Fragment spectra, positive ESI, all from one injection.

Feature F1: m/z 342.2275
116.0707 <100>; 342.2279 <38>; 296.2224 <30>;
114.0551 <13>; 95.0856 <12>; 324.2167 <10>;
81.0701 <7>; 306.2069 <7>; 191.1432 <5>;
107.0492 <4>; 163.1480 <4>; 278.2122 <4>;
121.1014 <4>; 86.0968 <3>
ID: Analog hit: 3-hydroxylauroyl proline | CCCCCCCCCC(O)CC(=O)N1CCCC1C(=O)O | [M+H]+ | delta +27.9949 | +CO. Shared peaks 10, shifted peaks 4. That gives C18H31NO5 ([M+H]+). Treat the relationship as a lead only. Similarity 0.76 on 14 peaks. RT 253 s.

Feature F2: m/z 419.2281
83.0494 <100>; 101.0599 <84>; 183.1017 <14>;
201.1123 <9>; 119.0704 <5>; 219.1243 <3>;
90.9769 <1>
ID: Likely formula C20H34O9 ([M+H]+, ion C20H35O9+). Another ion of the same compound would help confirm this. RT 247 s.

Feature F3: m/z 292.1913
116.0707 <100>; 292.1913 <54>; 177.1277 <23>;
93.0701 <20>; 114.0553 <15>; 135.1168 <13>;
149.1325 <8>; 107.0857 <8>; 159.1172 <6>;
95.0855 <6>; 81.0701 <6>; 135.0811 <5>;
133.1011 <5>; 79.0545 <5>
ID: The ion is C17H26NO3+. Likely class: Carboxylic acids and derivatives. RT 236 s.

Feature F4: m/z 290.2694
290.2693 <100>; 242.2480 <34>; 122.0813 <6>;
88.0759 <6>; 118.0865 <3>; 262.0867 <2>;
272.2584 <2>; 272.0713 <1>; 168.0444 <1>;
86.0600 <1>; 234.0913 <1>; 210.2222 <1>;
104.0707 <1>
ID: Likely formula C16H35NO3 ([M+H]+, ion C16H36NO3+). Likely class: Organonitrogen compounds. RT 250 s.
Possible structures for C16H35NO3 [M+H]+ (probability): N,N-bis(2-hydroxyethyl)dodecan-1-amine oxide, CCCCCCCCCCCC[N+]([O-])(CCO)CCO: 30%; other: 70%

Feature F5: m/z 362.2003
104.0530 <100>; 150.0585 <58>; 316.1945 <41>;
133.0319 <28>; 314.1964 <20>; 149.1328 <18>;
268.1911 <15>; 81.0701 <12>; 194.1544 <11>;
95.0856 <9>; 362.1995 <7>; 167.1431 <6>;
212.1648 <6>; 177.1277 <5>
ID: Likely formula C17H31NO5S ([M+H]+, ion C17H32NO5S+). RT 259 s.

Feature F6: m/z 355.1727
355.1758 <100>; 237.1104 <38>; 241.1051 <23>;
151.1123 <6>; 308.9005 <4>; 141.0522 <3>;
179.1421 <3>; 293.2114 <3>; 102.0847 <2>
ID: Likely formula C16H28O7 ([M+Na]+, ion C16H28NaO7+). RT 245 s.
Possible structures for C16H28O7 [M+Na]+ (probability): COC(=O)C(OC(=O)C(OC(=O)C(O)C(C)C)C(C)C)C(C)C: 7%; CCCCC(O)C(=O)OC(=O)C(CCC)OC(=O)C(O)C(C)C: 3%; other: 90%

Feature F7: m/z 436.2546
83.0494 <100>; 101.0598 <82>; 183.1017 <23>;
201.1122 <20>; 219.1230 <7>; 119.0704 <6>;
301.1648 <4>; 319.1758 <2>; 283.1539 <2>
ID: Likely formula C20H34O9 ([M+NH4]+, ion C20H38NO9+). RT 246 s.

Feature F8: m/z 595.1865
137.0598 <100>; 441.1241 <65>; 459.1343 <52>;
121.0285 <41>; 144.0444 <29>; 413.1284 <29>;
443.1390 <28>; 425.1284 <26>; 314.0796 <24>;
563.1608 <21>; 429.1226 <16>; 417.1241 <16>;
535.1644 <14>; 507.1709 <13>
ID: Likely formula C37H26N2O6 ([M+H]+, ion C37H27N2O6+). RT 252 s.

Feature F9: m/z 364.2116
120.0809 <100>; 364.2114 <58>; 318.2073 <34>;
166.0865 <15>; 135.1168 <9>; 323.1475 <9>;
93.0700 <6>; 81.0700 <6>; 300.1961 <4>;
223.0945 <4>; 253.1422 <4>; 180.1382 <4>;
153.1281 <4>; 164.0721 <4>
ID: Likely formula C20H29NO5 ([M+H]+, ion C20H30NO5+). RT 255 s.
Possible structures for C20H29NO5 [M+H]+ (probability): O=C(O)CCCCCCCCCC(=O)NC(Cc1ccccc1)C(=O)O (in silico): 16%; other: 84%

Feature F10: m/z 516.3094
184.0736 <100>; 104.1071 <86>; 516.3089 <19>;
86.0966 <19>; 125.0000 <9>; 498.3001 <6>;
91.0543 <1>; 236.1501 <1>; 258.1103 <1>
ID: lysophosphatidylcholine; LPC 18:4; C26H46NO7P; [M+H]+. RT 259 s.

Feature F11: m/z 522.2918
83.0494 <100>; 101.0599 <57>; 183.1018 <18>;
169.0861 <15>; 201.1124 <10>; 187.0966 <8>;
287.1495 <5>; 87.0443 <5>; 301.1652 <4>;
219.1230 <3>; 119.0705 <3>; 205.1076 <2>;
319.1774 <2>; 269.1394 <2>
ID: Likely formula C24H40O11 ([M+NH4]+, ion C24H44NO11+). Likely class: Carboxylic acids and derivatives. RT 259 s.

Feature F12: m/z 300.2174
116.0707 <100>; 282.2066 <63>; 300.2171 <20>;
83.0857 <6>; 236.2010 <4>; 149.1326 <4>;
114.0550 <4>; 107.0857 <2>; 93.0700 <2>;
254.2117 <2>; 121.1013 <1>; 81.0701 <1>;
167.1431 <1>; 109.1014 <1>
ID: Likely formula C16H29NO4 ([M+H]+, ion C16H30NO4+). Likely class: Carboxylic acids and derivatives. RT 248 s.
Possible structures for C16H29NO4 [M+H]+ (probability): 3-hydroxyundecanoyl proline, CCCCCCCCC(O)CC(=O)N1CCCC1C(=O)O (in silico): 9%; other: 91%

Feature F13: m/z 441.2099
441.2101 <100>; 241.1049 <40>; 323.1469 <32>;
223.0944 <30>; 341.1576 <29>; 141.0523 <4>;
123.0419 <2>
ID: Likely formula C20H34O9 ([M+Na]+, ion C20H34NaO9+). RT 246 s.

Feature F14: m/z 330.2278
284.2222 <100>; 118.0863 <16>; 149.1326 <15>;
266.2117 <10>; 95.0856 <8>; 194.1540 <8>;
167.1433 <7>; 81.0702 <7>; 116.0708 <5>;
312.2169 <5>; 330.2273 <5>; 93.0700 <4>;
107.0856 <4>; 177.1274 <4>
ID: Likely formula C17H31NO5 ([M+H]+, ion C17H32NO5+). Likely class: Carboxylic acids and derivatives. RT 255 s.

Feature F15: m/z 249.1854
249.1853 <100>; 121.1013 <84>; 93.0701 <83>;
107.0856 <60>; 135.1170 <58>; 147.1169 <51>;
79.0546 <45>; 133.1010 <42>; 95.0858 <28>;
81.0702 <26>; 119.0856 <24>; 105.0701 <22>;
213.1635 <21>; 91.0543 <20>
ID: The ion is C16H25O2+. RT 261 s.

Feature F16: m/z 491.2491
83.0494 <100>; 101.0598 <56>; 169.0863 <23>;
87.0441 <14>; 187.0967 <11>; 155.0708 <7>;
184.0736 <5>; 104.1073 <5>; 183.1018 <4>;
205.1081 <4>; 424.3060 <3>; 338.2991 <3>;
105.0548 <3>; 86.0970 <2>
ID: The ion is C23H39O11+. RT 248 s.

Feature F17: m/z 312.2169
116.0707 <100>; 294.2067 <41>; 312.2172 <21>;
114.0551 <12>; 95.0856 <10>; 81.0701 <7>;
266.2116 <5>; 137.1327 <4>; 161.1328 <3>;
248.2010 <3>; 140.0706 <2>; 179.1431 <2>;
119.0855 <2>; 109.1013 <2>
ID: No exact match. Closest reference: 3-hydroxydecanoyl proline, CCCCCCCC(O)CC(=O)N1CCCC1C(=O)O ([M+H]+ 286.2013), shifted by +26.0157 (+C2H2). 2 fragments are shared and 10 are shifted. So [M+H]+ of C17H29NO4. Likely change: C2H2 more (two carbons and a double bond). The link is tentative. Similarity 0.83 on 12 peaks. RT 244 s.

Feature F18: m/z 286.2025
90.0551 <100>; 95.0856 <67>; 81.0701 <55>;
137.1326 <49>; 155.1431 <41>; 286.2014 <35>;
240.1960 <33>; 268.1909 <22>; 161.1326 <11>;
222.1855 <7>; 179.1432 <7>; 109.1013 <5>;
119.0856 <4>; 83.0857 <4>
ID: The ion is C15H28NO4+. RT 242 s.

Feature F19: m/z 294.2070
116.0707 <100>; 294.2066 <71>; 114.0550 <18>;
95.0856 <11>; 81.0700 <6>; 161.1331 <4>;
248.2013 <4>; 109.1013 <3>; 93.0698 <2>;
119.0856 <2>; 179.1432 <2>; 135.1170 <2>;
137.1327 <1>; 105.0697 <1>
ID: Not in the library, but it fragments like FA 12:2 amide of alanine offset by +26.0157 = +C2H2. (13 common, 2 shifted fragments) Likely C17H27NO3, observed as [M+H]+. Probably C2H2 more (two carbons and a double bond); the site is not known. Treat the relationship as a lead only. RT 254 s.

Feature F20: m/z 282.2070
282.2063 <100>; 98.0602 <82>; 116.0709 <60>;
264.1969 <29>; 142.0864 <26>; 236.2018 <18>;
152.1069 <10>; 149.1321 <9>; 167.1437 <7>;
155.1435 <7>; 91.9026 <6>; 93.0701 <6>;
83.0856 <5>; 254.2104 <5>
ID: The ion is C16H28NO3+. RT 241 s.

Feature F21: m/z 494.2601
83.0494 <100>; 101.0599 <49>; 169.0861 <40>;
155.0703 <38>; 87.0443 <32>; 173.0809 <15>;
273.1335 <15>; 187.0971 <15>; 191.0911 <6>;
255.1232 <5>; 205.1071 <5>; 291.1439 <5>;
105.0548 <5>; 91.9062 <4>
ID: Likely formula C22H36O11 ([M+NH4]+, ion C22H40NO11+). RT 237 s.

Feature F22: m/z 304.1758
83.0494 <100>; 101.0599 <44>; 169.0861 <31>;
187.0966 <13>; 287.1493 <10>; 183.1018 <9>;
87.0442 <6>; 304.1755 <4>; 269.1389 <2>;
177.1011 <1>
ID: The ion is C14H26NO6+. RT 250 s.

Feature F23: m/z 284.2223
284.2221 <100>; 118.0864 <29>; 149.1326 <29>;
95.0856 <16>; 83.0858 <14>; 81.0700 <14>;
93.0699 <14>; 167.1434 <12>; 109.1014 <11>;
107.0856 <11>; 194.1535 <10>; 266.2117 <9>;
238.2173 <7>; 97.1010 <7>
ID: The ion is C16H30NO3+. RT 254 s.

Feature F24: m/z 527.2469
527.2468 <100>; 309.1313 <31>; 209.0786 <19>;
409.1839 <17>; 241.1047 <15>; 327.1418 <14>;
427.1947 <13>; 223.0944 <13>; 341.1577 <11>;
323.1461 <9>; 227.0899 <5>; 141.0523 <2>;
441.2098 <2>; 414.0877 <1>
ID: Likely formula C24H40O11 ([M+Na]+, ion C24H40NaO11+). RT 260 s.

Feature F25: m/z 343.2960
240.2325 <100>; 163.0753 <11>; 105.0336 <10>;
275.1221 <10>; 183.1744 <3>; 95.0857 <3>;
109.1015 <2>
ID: The ion is C19H39N2O3+. RT 240 s.

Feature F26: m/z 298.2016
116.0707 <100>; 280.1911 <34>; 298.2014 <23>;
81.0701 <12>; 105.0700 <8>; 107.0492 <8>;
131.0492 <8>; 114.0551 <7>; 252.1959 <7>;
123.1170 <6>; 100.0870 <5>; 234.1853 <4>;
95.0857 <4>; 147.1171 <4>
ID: Level 3: related to the [M+H]+ ion of 3-hydroxynonanoyl proline, CCCCCCC(O)CC(=O)N1CCCC1C(=O)O, with +C2H2 (+26.0157 Da). (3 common, 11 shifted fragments) Formula C16H27NO4, [M+H]+. Treat the relationship as a lead only. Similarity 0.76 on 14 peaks. RT 237 s.

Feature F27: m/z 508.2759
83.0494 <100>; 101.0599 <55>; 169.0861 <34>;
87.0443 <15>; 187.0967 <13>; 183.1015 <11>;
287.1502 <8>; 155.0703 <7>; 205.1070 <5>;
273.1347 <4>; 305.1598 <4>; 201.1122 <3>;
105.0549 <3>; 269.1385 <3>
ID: Likely formula C23H38O11 ([M+NH4]+, ion C23H42NO11+). RT 248 s.

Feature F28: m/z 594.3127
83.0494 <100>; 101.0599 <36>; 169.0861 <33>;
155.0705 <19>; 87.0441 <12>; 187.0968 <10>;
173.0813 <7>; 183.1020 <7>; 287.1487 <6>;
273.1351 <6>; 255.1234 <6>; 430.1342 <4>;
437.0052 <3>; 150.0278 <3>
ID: Likely formula C27H44O13 ([M+NH4]+, ion C27H48NO13+). RT 261 s.

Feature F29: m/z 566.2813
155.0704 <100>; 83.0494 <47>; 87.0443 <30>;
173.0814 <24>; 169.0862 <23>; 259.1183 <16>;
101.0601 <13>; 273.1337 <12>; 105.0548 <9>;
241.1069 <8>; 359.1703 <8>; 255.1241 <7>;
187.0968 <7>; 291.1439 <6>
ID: Likely formula C25H40O13 ([M+NH4]+, ion C25H44NO13+). Likely class: Carboxylic acids and derivatives. RT 241 s.

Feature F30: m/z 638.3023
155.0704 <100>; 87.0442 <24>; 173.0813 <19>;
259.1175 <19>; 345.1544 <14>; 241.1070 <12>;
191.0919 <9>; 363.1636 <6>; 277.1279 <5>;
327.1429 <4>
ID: Likely formula C28H44O15 ([M+NH4]+, ion C28H48NO15+). Likely class: Carboxylic acids and derivatives. RT 245 s.
Possible structures for C28H44O15 [M+NH4]+ (probability): CC(O)CC(=O)OC(C)CC(=O)OC(C)CC(=O)OC(C)CC(=O)OC(C)CC(=O)OC(C)CC(=O)OC(C)CC(=O)O: 54%; other: 46%

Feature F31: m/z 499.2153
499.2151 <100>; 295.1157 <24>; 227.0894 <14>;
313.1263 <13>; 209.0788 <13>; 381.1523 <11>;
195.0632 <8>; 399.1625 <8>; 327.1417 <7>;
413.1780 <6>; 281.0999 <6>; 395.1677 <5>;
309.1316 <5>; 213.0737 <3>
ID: Likely formula C22H36O11 ([M+Na]+, ion C22H36NaO11+). RT 238 s.

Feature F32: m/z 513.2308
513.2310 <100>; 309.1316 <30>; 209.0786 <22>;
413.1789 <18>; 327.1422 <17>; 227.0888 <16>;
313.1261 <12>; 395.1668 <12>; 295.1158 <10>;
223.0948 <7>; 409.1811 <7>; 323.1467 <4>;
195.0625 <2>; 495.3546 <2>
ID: Likely formula C23H38O11 ([M+Na]+, ion C23H38NaO11+). RT 248 s.

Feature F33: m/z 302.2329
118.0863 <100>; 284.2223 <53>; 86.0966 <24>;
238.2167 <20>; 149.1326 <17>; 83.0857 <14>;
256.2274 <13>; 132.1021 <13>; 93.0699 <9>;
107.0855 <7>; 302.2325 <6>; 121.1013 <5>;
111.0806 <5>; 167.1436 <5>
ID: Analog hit: 3-hydroxydecanoyl valine | CCCCCCCC(O)CC(=O)NC(C(=O)O)C(C)C | [M+H]+ | delta +14.0157 | +CH2. (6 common, 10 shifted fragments) So [M+H]+ of C16H31NO4. Probably one more CH2 (methylated form or homolog); the site is not known. Treat the relationship as a lead only. RT 254 s.

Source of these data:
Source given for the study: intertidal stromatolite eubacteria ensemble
Instrument: Q Exactive
Preparation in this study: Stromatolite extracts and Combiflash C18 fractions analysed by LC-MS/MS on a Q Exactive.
This injection: flag: 7; material: stromatolite; setting: intertidal pool
Project: South African Stromatolites 03/18 Scoenmakerskop
